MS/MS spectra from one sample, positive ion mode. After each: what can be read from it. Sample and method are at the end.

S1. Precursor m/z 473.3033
121.1001=5,
165.0922=5 C10H13O2+,
241.1584=4 C17H21O+,
251.0441=6,
255.1361=100 C15H20NaO2+,
256.1394=18,
307.1112=11,
363.1679=7,
471.2964=7,
473.3048=46 C30H42NaO3+ precursor
Result: Ion formula C30H42NaO3+; adduct and structure open. This ion alone may not settle the call. Estimated probability 0.97. Retention 8.5 min.

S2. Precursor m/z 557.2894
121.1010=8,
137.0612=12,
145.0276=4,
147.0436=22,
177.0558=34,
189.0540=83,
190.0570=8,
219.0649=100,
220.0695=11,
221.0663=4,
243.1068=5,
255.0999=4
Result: Unknown. Retention 7.7 min.

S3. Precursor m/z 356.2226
103.0558=4,
131.0487=22 C9H7O+,
133.1012=5 C10H13+,
135.0441=100 C8H7O2+,
135.1162=5 C10H15+,
136.0457=9,
161.0595=10 C10H9O2+,
173.0596=5 C11H9O2+,
175.0760=5 C11H11O2+,
255.1397=4,
356.2226=5 C22H30NO3+ precursor
Result: Ion formula C22H30NO3+; adduct and structure open. Estimated probability 1.00. Retention 7.4 min.

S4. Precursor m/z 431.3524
137.0598=12 C8H9O2+,
151.0754=40 C9H11O2+,
163.1115=8 C11H15O+,
164.0829=9,
165.0551=23 C9H9O3+,
165.0913=100 C10H13O2+,
166.0946=11,
167.0707=89 C9H11O3+,
168.0747=8,
177.0909=15 C11H13O2+,
179.0701=10 C10H11O3+,
189.0909=11 C12H13O2+,
191.1055=9,
193.0867=17 C11H13O3+,
205.1228=12 C13H17O2+,
207.1015=18 C12H15O3+,
221.1175=7 C13H17O3+,
431.3530=19 C28H47O3+ precursor
Result: Ion formula probably C28H47O3+. Estimated probability 0.72. Retention 10.6 min.

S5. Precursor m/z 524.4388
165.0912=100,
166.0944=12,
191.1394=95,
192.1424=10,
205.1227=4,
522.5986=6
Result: Not annotated. Retention 10.8 min.

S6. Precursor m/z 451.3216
83.0495=16 C5H7O+,
121.1020=10 C9H13+,
133.1008=5 C10H13+,
145.1003=7,
149.0979=4,
169.1014=4 C13H13+,
173.0963=18 C12H13O+,
187.1463=9,
197.1326=10 C15H17+,
215.1431=100 C15H19O+,
216.1465=17,
233.1533=14 C15H21O2+,
237.1641=5 C18H21+,
335.2346=6,
433.3144=8,
448.3942=26,
449.3979=15,
451.3221=18 C30H43O3+ precursor
Result: Ion formula C30H43O3+; adduct and structure open. Estimated probability 0.99. Retention 8.3 min.

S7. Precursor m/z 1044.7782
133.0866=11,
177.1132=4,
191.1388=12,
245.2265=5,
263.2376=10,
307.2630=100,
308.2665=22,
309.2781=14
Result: No annotation. Retention 10.6 min.

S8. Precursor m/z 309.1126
119.0495=22 C8H7O+ (piece *C=Cc1ccc(O)cc1),
131.0489=12 C9H7O+,
147.0441=100 C9H7O2+ coumaroyl acylium,
148.0468=11,
225.0910=12 C15H13O2+ loss of C4H4O2,
226.0947=4
Result: Putatively Bisdemethoxycurcumin (C19H16O4, [M+H]+): O=C(C=Cc1ccc(O)cc1)CC(=O)C=Cc1ccc(O)cc1. Retention 7.4 min.

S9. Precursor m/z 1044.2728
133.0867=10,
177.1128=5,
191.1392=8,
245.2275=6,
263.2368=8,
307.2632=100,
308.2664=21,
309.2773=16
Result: No annotation. Retention 10.7 min.

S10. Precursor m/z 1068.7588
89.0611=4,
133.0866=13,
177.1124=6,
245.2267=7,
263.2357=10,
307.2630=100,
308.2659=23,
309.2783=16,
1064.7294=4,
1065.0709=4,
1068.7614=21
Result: No annotation. Retention 10.3 min.

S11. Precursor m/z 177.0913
91.0549=30 C7H7+ loss of C4H6O2,
115.0544=55 C9H7+ loss of C2H6O2,
116.0599=10,
117.0699=100 C9H9+ loss of C2H4O2,
118.0739=7,
122.0351=8,
136.0560=8,
137.0599=24 C8H9O2+ loss of C3H4,
145.0651=58 C10H9O+ loss of CH4O,
146.0675=5,
147.0452=5 C9H7O2+ loss of C2H6,
155.0623=9,
162.0674=7,
164.0459=5,
177.0901=9 C11H13O2+ precursor
Result: Ion formula C11H13O2+; adduct and structure open. Estimated probability 1.00. Retention 7.3 min.

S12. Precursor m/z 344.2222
86.0978=6,
112.0766=10 C6H10NO+ (piece *C(=O)N1CCCCC1),
135.0443=100 C8H7O2+,
136.0480=8,
222.1850=7 C14H24NO+ (piece *C=CCCCCCCC(=O)N1CCCCC1),
344.2221=34 C21H30NO3+ precursor
Result: [M+H]+, C21H29NO3, O=C(CCCCCCC=Cc1ccc2c(c1)OCO2)N1CCCCC1, Piperolein B [level 2]. Class: Organoheterocyclic compounds / Benzodioxoles. Retention 7.4 min.

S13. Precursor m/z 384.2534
131.0499=22 C9H7O+,
133.0658=4 C9H9O+,
135.0444=100 C8H7O2+,
136.0484=7,
161.0592=12 C10H9O2+,
173.0609=4 C11H9O2+,
175.0763=7 C11H11O2+,
187.0750=5 C12H11O2+,
384.2554=17 C24H34NO3+ precursor
Result: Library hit: guineensine; C24H33NO3; [M+H]+; CC(C)CNC(=O)C=CC=CCCCCCCC=Cc1ccc2c(c1)OCO2. Chain, branch and double-bond positions are not determined. Class: Organoheterocyclic compounds / Benzodioxoles. Retention 8.0 min.

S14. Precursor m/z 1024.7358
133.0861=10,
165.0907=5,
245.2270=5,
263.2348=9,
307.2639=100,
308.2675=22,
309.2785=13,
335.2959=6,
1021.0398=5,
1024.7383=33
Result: Unassigned. Retention 11.1 min.

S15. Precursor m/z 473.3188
249.0674=20 C13H14O3P+,
305.1294=56,
306.1330=12,
361.1930=100 C21H30O3P+,
362.1962=28,
417.2564=20 C25H38O3P+ loss of C4H8,
418.2563=7
Result: Likely formula C29H45O3P ([M+H]+, ion C29H46O3P+). Likely class: Benzene and substituted derivatives. Estimated probability 0.94. Retention 9.8 min.
Chance of each structure for C29H45O3P [M+H]+: CC(C)(C)c1ccc(OP(C)(=O)Oc2ccc(C(C)(C)C)cc2C(C)(C)C)c(C(C)(C)C)c1 25%; bis(2,4-ditert-butylphenyl) methyl phosphite, COP(Oc1ccc(C(C)(C)C)cc1C(C)(C)C)Oc1ccc(C(C)(C)C)cc1C(C)(C)C 14%; Cc1cc(C(C)(C)C)c(OP(O)Oc2ccc(C(C)(C)C)cc2C(C)(C)C)c(C(C)(C)C)c1 11%; none of these 50%

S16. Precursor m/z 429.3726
137.0610=37,
137.0937=5,
149.0972=5 C10H13O+,
164.0695=9,
164.1068=14,
165.0911=100 C10H13O2+,
166.0930=7,
177.0874=6
Result: Ion formula C29H49O2+; adduct and structure open. Estimated probability 0.95. Retention 8.4 min.

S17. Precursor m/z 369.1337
117.0342=11 C8H5O+,
136.0523=6,
137.0587=6,
145.0285=67 C9H5O2+,
146.0332=8,
149.0600=11 C9H9O2+,
151.0761=7 C9H11O2+,
161.0601=15 C10H9O2+,
177.0548=100 C10H9O3+,
178.0585=9,
225.0909=7 C15H13O2+,
253.0861=17 C16H13O3+,
285.1120=17 C17H17O4+ loss of C4H4O2
Result: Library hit: curcumin; C21H20O6; [M+H]+; COc1cc(C=CC(=O)CC(=O)C=Cc2ccc(O)c(OC)c2)ccc1O. Alternative with the same formula: COc1cc(C=CC(=O)C=C(O)C=Cc2ccc(O)c(OC)c2)ccc1O. (Diarylheptanoids). Retention 7.4 min.

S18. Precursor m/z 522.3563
86.0981=4,
104.1078=22 C5H14NO+,
125.0006=6 C2H6O4P+,
184.0735=100 C5H15NO4P+,
185.0763=6,
504.3445=4 C26H51NO6P+ loss of H2O,
522.3545=20 C26H53NO7P+ precursor
Result: [M+H]+ of LPC 18:1, C26H52NO7P (rule-based lipid annotation). Retention 7.2 min.

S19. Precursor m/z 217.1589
91.0553=10 C7H7+,
117.0704=14 C9H9+,
119.0860=100 C9H11+ loss of C6H10O,
120.0893=7
Result: Ion formula C15H21O+; adduct and structure open. Likely class: Prenol lipids. Estimated probability 1.00. Retention 7.2 min.

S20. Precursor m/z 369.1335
117.0333=10 C8H5O+,
136.0521=4,
137.0596=9 C8H9O2+,
145.0286=60 C9H5O2+,
146.0322=9,
149.0610=9 C9H9O2+,
151.0766=8 C9H11O2+,
161.0595=18 C10H9O2+,
177.0546=100 C10H9O3+,
178.0578=7,
219.0664=4 C12H11O4+,
225.0910=7 C15H13O2+,
253.0860=17 C16H13O3+,
285.1120=20 C17H17O4+ loss of C4H4O2
Result: [M+H]+ of curcumin (C21H20O6); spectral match. COc1cc(C=CC(=O)CC(=O)C=Cc2ccc(O)c(OC)c2)ccc1O Alternative with the same formula: COc1cc(C=CC(=O)C=C(O)C=Cc2ccc(O)c(OC)c2)ccc1O. Retention 7.4 min.

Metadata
Source given for the study: food metagenome
Acquired on: maXis
Study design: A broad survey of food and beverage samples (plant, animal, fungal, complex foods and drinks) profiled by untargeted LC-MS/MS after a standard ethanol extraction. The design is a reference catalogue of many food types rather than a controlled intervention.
Food category: food_source_plant
Setting: liquid
Material: Juice_with_coconut
Extract: ethanol-water (9:1)
Method: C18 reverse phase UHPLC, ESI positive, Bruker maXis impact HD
Project: GFOP - Food - Beverage - Data set 1
Repository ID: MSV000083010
